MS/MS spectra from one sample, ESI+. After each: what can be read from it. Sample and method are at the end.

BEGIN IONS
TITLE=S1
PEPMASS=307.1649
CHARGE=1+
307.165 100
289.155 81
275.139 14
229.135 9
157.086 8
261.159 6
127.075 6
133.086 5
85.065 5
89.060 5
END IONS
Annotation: Likely formula C16H22N2O4 ([M+H]+, ion C16H23N2O4+). Observed at 247 s.
Peak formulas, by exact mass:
307.165 precursor
289.155 C16H21N2O3+
275.139 C15H19N2O3+
261.159 C15H21N2O2+
157.086 C8H13O3+
127.075 C7H11O2+
85.065 C5H9O+

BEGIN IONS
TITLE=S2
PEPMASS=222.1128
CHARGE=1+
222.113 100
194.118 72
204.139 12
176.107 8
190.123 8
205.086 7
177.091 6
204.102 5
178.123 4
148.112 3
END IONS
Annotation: The ion is C12H16NO3+. Observed at 248 s.
Peak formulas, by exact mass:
222.113 precursor
205.086 C12H13O3+
204.102 C12H14NO2+
194.118 C11H16NO2+
178.123 C11H16NO+
177.091 C11H13O2+
176.107 C11H14NO+
148.112 C10H14N+

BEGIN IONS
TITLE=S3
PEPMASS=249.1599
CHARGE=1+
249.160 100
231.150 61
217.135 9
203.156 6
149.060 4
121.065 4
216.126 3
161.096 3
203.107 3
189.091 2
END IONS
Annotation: The ion is C14H21N2O2+. Observed at 250 s.
Peak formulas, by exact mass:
249.160 precursor
231.150 C14H19N2O+
217.135 C13H17N2O+
203.107 C13H15O2+
189.091 C12H13O2+
161.096 C11H13O+
149.060 C9H9O2+
121.065 C8H9O+

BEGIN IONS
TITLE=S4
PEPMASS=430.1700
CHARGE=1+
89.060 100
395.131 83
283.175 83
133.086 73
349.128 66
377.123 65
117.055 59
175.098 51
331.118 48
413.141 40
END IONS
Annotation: Likely formula C19H24O10 ([M+NH4]+, ion C19H28NO10+). Observed at 251 s.
Peak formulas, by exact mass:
377.123 C19H21O8+
349.128 C18H21O7+
331.118 C18H19O6+
175.098 C8H15O4+
133.086 C6H13O3+
117.055 C5H9O3+
89.060 C4H9O2+

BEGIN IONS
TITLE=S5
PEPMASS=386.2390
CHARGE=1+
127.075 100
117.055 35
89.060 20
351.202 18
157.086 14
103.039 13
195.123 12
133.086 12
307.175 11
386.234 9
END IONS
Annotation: Likely formula C16H32O9 ([M+NH4]+, ion C16H36NO9+). Observed at 251 s.
Peak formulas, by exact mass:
351.202 C16H31O8+
307.175 C14H27O7+
195.123 C8H19O5+
157.086 C8H13O3+
133.086 C6H13O3+
127.075 C7H11O2+
117.055 C5H9O3+
103.039 C4H7O3+
89.060 C4H9O2+

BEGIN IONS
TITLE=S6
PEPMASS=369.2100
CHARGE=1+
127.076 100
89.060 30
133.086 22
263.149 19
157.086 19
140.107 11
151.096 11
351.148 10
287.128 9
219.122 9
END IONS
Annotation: Likely formula C16H32O9 ([M+H]+, ion C16H33O9+). Observed at 252 s.
Peak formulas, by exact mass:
263.149 C12H23O6+
157.086 C8H13O3+
151.096 C6H15O4+
133.086 C6H13O3+
127.076 C7H11O2+
89.060 C4H9O2+

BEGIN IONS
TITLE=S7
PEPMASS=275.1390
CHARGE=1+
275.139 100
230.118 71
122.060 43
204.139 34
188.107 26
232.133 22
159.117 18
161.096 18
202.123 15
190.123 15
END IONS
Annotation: The ion is C15H19N2O3+. Observed at 255 s.
Peak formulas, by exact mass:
275.139 precursor
232.133 C14H18NO2+
230.118 C14H16NO2+
204.139 C13H18NO+
202.123 C13H16NO+
190.123 C12H16NO+
188.107 C12H14NO+
161.096 C11H13O+
159.117 C12H15+
122.060 C7H8NO+

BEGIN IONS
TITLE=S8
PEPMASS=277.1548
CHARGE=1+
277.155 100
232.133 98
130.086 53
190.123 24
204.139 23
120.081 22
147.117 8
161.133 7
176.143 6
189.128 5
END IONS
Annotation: Likely formula C15H20N2O3 ([M+H]+, ion C15H21N2O3+). Observed at 261 s.
Peak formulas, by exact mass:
277.155 precursor
232.133 C14H18NO2+
204.139 C13H18NO+
190.123 C12H16NO+
189.128 C13H17O+
176.143 C12H18N+
161.133 C12H17+
147.117 C11H15+
130.086 C6H12NO2+
120.081 C8H10N+

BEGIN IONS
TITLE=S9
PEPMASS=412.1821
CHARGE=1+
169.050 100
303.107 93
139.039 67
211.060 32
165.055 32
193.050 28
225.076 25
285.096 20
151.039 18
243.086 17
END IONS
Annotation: Likely formula C16H26O11 ([M+NH4]+, ion C16H30NO11+). Observed at 262 s.
Peak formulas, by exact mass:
303.107 C13H19O8+
225.076 C11H13O5+
211.060 C10H11O5+
193.050 C10H9O4+
169.050 C8H9O4+
165.055 C9H9O3+
151.039 C8H7O3+
139.039 C7H7O3+

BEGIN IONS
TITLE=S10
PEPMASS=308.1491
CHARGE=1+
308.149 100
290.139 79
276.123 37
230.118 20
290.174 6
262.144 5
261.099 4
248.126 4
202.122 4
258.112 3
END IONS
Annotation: Likely formula C16H21NO5 ([M+H]+, ion C16H22NO5+). Observed at 265 s.
Peak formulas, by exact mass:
308.149 precursor
290.139 C16H20NO4+
276.123 C15H18NO4+
262.144 C15H20NO3+
258.112 C15H16NO3+
230.118 C14H16NO2+
202.122 C13H16NO+

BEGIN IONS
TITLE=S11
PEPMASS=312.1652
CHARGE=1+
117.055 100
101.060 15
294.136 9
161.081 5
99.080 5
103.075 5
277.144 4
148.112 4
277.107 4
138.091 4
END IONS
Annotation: Likely formula C12H22O8 ([M+NH4]+, ion C12H26NO8+). Observed at 267 s.
Peak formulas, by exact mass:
161.081 C7H13O4+
117.055 C5H9O3+
103.075 C5H11O2+
101.060 C5H9O2+
99.080 C6H11O+

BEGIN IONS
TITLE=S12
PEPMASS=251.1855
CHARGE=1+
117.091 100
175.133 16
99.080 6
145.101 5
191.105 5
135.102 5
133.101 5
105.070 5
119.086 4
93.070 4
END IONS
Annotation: Likely formula C12H26O5 ([M+H]+, ion C12H27O5+). Likely class: Organooxygen compounds. Observed at 268 s.
Peak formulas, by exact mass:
175.133 C9H19O3+
135.102 C6H15O3+
133.101 C10H13+
119.086 C9H11+
117.091 C6H13O2+
105.070 C8H9+
99.080 C6H11O+
93.070 C7H9+

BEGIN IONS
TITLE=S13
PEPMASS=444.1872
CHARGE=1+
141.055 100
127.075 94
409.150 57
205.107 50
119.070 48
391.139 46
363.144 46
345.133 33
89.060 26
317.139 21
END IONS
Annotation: Likely formula C20H26O10 ([M+NH4]+, ion C20H30NO10+). Observed at 269 s.
Peak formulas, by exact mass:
409.150 C20H25O9+
391.139 C20H23O8+
363.144 C19H23O7+
345.133 C19H21O6+
317.139 C18H21O5+
205.107 C9H17O5+
141.055 C7H9O3+
127.075 C7H11O2+
119.070 C5H11O3+
89.060 C4H9O2+

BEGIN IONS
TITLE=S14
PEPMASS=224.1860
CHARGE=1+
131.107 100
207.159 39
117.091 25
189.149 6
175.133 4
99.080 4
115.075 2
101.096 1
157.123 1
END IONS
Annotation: Likely formula C10H22O4 ([M+NH4]+, ion C10H26NO4+). Likely class: Organooxygen compounds. Observed at 271 s.
Peak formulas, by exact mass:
207.159 C10H23O4+
189.149 C10H21O3+
175.133 C9H19O3+
131.107 C7H15O2+
117.091 C6H13O2+
Possible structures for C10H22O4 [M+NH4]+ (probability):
8% COCC(C)OCC(C)OCC(C)O
7% 3-[3-(3-methoxypropoxy)propoxy]propan-1-ol, COCCCOCCCOCCCO
7% 1-[1-(2-methoxypropoxy)propan-2-yloxy]propan-2-ol, COC(C)COCC(C)OCC(C)O
3% 1-[2-(2-methoxypropoxy)propoxy]propan-2-ol, COC(C)COC(C)COCC(C)O
75% none of these

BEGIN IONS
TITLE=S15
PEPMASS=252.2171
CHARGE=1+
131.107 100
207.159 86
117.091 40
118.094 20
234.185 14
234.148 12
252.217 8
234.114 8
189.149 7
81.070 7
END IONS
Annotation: Likely formula C12H26O4 ([M+NH4]+, ion C12H30NO4+). Likely class: Organooxygen compounds. Observed at 271 s.
Peak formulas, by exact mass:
252.217 precursor
207.159 C10H23O4+
189.149 C10H21O3+
131.107 C7H15O2+
117.091 C6H13O2+
81.070 C6H9+

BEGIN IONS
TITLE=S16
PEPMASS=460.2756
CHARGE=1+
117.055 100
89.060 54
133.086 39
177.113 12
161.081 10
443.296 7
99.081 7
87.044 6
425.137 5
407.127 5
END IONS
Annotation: Likely formula C19H38O11 ([M+NH4]+, ion C19H42NO11+). Likely class: Carboxylic acids and derivatives. Observed at 276 s.
Peak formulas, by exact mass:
177.113 C8H17O4+
161.081 C7H13O4+
133.086 C6H13O3+
117.055 C5H9O3+
99.081 C6H11O+
89.060 C4H9O2+
87.044 C4H7O2+
Possible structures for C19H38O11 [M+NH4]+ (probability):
23% COC(=O)COCCOCCOCCOCCOCCOCCOCCOCCO
7% O=C(O)CCOCCOCCOCCOCCOCCOCCOCCOCCO
70% none of these

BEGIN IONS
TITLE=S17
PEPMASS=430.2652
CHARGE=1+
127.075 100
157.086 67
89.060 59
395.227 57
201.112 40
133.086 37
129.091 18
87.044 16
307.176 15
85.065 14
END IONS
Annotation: Likely formula C18H36O10 ([M+NH4]+, ion C18H40NO10+). Observed at 277 s.
Peak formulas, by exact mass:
395.227 C18H35O9+
201.112 C10H17O4+
157.086 C8H13O3+
133.086 C6H13O3+
129.091 C7H13O2+
127.075 C7H11O2+
89.060 C4H9O2+
87.044 C4H7O2+
85.065 C5H9O+

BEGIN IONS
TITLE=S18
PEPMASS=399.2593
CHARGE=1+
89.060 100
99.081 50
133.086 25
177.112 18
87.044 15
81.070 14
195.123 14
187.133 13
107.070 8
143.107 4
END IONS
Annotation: The ion is C18H39O9+. Observed at 279 s.
Peak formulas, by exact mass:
195.123 C8H19O5+
187.133 C10H19O3+
177.112 C8H17O4+
143.107 C8H15O2+
133.086 C6H13O3+
107.070 C4H11O3+
99.081 C6H11O+
89.060 C4H9O2+
87.044 C4H7O2+
81.070 C6H9+

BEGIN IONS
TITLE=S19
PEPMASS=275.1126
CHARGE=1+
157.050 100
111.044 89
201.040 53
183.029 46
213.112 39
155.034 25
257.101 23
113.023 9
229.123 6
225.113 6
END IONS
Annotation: The ion is C12H19O7+. Observed at 282 s.
Peak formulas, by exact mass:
257.101 C12H17O6+
213.112 C11H17O4+
201.040 C8H9O6+
157.050 C7H9O4+
155.034 C7H7O4+
113.023 C5H5O3+
111.044 C6H7O2+

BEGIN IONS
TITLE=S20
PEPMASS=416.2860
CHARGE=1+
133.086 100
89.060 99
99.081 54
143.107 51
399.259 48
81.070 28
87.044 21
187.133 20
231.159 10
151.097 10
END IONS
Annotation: Likely formula C18H38O9 ([M+NH4]+, ion C18H42NO9+). Likely class: Organooxygen compounds. Observed at 283 s.
Peak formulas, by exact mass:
399.259 C18H39O9+
187.133 C10H19O3+
151.097 C6H15O4+
143.107 C8H15O2+
133.086 C6H13O3+
99.081 C6H11O+
89.060 C4H9O2+
87.044 C4H7O2+
81.070 C6H9+

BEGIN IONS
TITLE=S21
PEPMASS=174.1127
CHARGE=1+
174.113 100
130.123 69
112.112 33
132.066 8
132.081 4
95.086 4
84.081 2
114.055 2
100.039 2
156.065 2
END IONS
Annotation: The ion is C8H16NO3+. May be an in-source fragment. Observed at 284 s.
Peak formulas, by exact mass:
174.113 precursor
132.066 C5H10NO3+
130.123 C7H16NO+
112.112 C7H14N+
95.086 C7H11+

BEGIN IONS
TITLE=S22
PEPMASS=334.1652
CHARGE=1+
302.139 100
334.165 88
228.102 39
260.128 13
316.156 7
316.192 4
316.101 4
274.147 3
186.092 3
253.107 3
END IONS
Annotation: Likely formula C18H23NO5 ([M+H]+, ion C18H24NO5+). Observed at 285 s.
Peak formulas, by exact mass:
334.165 precursor
302.139 C17H20NO4+
260.128 C15H18NO3+
228.102 C14H14NO2+

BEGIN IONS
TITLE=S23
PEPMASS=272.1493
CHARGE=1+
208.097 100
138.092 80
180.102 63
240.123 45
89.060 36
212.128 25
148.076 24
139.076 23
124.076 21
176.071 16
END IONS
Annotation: The ion is C13H22NO5+. Observed at 286 s.
Peak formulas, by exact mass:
240.123 C12H18NO4+
212.128 C11H18NO3+
208.097 C11H14NO3+
180.102 C10H14NO2+
176.071 C10H10NO2+
148.076 C9H10NO+
139.076 C8H11O2+
138.092 C8H12NO+
124.076 C7H10NO+
89.060 C4H9O2+

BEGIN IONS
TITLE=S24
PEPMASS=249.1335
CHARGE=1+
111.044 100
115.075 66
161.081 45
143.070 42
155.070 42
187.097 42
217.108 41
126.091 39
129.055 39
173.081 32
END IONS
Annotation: Likely formula C11H20O6 ([M+H]+, ion C11H21O6+). Observed at 288 s.
Peak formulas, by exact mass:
217.108 C10H17O5+
187.097 C9H15O4+
173.081 C8H13O4+
161.081 C7H13O4+
155.070 C8H11O3+
143.070 C7H11O3+
129.055 C6H9O3+
115.075 C6H11O2+
111.044 C6H7O2+
Possible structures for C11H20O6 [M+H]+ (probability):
13% 6-O-[2-(2-hydroxyethoxy)ethyl] 1-O-methyl hexanedioate, COC(=O)CCCCC(=O)OCCOCCO (in silico)
4% O=C(O)CCCCCC(=O)OCCOCCO (in silico)
83% none of these

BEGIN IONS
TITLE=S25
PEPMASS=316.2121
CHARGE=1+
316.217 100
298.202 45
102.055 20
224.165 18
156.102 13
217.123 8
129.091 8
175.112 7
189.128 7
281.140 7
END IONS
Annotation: Unknown. Observed at 289 s.

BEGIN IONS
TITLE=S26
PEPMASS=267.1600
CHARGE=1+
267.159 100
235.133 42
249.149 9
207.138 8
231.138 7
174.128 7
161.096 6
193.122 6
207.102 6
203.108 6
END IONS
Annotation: The ion is C15H23O4+. Observed at 295 s.
Peak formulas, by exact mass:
267.159 precursor
249.149 C15H21O3+
235.133 C14H19O3+
231.138 C15H19O2+
207.138 C13H19O2+
207.102 C12H15O3+
203.108 C13H15O2+
193.122 C12H17O2+
161.096 C11H13O+

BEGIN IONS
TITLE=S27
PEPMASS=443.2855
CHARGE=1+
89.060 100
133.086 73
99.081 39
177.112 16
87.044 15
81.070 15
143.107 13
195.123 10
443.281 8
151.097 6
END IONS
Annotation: Likely formula C20H42O10 ([M+H]+, ion C20H43O10+). Likely class: Organooxygen compounds. Observed at 295 s.
Peak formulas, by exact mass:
443.281 precursor
195.123 C8H19O5+
177.112 C8H17O4+
151.097 C6H15O4+
143.107 C8H15O2+
133.086 C6H13O3+
99.081 C6H11O+
89.060 C4H9O2+
87.044 C4H7O2+
81.070 C6H9+
Possible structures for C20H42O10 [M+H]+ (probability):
8% CCC(CO)(COCCOCCOCCO)COCCOCCOCCOCCO (in silico)
7% CCC(COCCOCCO)(COCCOCCO)COCCOCCOCCO
4% CCC(O)COCCOCCOCCOCCOCCOCCOCCOCCO
3% OCCOCCOCCOCCOCCCCC(O)COCCOCCOCCO (in silico)
78% none of these

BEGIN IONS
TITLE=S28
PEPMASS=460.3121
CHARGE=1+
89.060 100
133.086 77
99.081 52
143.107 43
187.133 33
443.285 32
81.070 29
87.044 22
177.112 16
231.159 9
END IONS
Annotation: Likely formula C20H42O10 ([M+NH4]+, ion C20H46NO10+). Likely class: Organooxygen compounds. Observed at 296 s.
Peak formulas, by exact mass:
443.285 C20H43O10+
231.159 C12H23O4+
187.133 C10H19O3+
177.112 C8H17O4+
143.107 C8H15O2+
133.086 C6H13O3+
99.081 C6H11O+
89.060 C4H9O2+
87.044 C4H7O2+
81.070 C6H9+

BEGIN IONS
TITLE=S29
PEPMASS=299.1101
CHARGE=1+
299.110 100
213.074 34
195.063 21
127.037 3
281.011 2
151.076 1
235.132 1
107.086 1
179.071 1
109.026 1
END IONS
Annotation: Likely formula C12H20O7 ([M+Na]+, ion C12H20NaO7+). Observed at 298 s.
Peak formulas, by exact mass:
299.110 precursor
213.074 C8H14NaO5+
195.063 C8H12NaO4+
127.037 C4H8NaO3+
Possible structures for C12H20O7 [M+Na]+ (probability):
49% 3R-[3R-(3R-Hydroxybutyryloxy)-butyryloxy)buteric acid, CC(O)CC(=O)OC(C)CC(=O)OC(C)CC(=O)O
51% none of these

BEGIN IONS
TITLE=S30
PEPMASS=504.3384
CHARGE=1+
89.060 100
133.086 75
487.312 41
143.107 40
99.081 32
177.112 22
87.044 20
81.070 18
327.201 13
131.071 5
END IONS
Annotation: Likely formula C22H46O11 ([M+NH4]+, ion C22H50NO11+). Likely class: Organooxygen compounds. Observed at 299 s.
Peak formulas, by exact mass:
487.312 C22H47O11+
327.201 C14H31O8+
177.112 C8H17O4+
143.107 C8H15O2+
133.086 C6H13O3+
131.071 C6H11O3+
99.081 C6H11O+
89.060 C4H9O2+
87.044 C4H7O2+
81.070 C6H9+

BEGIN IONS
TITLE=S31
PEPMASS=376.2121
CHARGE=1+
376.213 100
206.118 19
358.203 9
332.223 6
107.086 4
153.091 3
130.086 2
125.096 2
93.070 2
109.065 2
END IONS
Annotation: The ion is C21H30NO5+. Observed at 299 s.
Peak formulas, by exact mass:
376.213 precursor
358.203 C21H28NO4+
332.223 C20H30NO3+
206.118 C12H16NO2+
153.091 C9H13O2+
130.086 C6H12NO2+
125.096 C8H13O+
109.065 C7H9O+
107.086 C8H11+
93.070 C7H9+

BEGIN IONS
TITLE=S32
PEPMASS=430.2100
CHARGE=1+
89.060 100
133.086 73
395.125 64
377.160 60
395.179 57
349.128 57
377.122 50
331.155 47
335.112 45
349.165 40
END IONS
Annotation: Likely formula C20H28O9 ([M+NH4]+, ion C20H32NO9+). Observed at 299 s.
Peak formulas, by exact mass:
377.160 C20H25O7+
349.165 C19H25O6+
349.128 C18H21O7+
335.112 C17H19O7+
331.155 C19H23O5+
133.086 C6H13O3+
89.060 C4H9O2+

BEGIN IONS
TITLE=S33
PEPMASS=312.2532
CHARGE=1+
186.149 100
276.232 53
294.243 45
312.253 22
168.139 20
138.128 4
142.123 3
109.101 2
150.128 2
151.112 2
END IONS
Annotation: Likely formula C18H33NO3 ([M+H]+, ion C18H34NO3+). Observed at 300 s.
Peak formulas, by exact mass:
312.253 precursor
294.243 C18H32NO2+
276.232 C18H30NO+
186.149 C10H20NO2+
168.139 C10H18NO+
138.128 C9H16N+

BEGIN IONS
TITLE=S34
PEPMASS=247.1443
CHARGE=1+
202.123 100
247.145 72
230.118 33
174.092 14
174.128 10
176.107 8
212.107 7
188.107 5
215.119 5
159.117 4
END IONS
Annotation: The ion is C14H19N2O2+. Observed at 300 s.
Peak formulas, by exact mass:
247.145 precursor
230.118 C14H16NO2+
215.119 C13H15N2O+
212.107 C14H14NO+
202.123 C13H16NO+
188.107 C12H14NO+
176.107 C11H14NO+
174.128 C12H16N+
174.092 C11H12NO+
159.117 C12H15+

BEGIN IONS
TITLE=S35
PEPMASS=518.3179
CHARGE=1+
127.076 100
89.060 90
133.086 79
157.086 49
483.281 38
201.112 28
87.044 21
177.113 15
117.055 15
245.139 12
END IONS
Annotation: Likely formula C22H44O12 ([M+NH4]+, ion C22H48NO12+). Observed at 301 s.
Peak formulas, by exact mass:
483.281 C22H43O11+
245.139 C12H21O5+
201.112 C10H17O4+
177.113 C8H17O4+
157.086 C8H13O3+
133.086 C6H13O3+
127.076 C7H11O2+
117.055 C5H9O3+
89.060 C4H9O2+
87.044 C4H7O2+

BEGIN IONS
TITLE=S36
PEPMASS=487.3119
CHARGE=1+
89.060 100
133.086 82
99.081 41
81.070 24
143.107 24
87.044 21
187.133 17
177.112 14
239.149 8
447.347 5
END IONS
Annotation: Likely formula C22H46O11 ([M+H]+, ion C22H47O11+). Likely class: Organooxygen compounds. Observed at 306 s.
Peak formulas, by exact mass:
239.149 C10H23O6+
187.133 C10H19O3+
177.112 C8H17O4+
143.107 C8H15O2+
133.086 C6H13O3+
99.081 C6H11O+
89.060 C4H9O2+
87.044 C4H7O2+
81.070 C6H9+

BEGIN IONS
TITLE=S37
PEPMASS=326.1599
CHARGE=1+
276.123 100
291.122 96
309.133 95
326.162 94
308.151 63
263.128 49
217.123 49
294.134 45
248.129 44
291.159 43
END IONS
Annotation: Not annotated. Observed at 307 s.

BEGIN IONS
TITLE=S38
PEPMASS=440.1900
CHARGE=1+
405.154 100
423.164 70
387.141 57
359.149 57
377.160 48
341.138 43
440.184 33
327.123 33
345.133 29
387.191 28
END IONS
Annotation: Likely formula C21H26O9 ([M+NH4]+, ion C21H30NO9+). Observed at 309 s.
Peak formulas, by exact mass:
423.164 C21H27O9+
405.154 C21H25O8+
377.160 C20H25O7+
359.149 C20H23O6+
345.133 C19H21O6+
341.138 C20H21O5+
327.123 C19H19O5+

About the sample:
Source given for the study: environmental samples
MS platform: Q Exactive
Preparation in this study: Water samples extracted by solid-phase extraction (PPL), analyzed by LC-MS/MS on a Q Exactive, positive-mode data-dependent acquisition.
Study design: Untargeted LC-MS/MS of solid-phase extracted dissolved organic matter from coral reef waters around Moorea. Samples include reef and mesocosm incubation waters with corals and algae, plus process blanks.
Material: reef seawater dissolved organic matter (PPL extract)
Setting: coral reef, Moorea
Extract: solid-phase extraction (PPL)
Data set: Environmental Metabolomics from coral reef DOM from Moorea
